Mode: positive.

Spectrum(title="F1", z="1+", ce=30, parent_mz=335.3674, peakList=[(250.9398, 605), (194.2478, 522), (111.1168, 999, "C8H15+"), (97.1015, 659, "C7H13+"), (83.0856, 716, "C6H11+"), (57.0700, 797, "C4H9+")])
ID: Level 4: C24H47+. Elutes at 8.2 min.

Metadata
Sample origin: Caenorhabditis elegans
Acquired on: Thermo Orbitrap ID-X Tribrid
Medium: NGM plates with OP50, 51 mM NaCl
Material: whole worms (day 1 adults)
Genotype: wild type
Method: positive mode lipidomics, C18
Time: day 1 adult
Sample: sample source: C.Elegans tissue
Project: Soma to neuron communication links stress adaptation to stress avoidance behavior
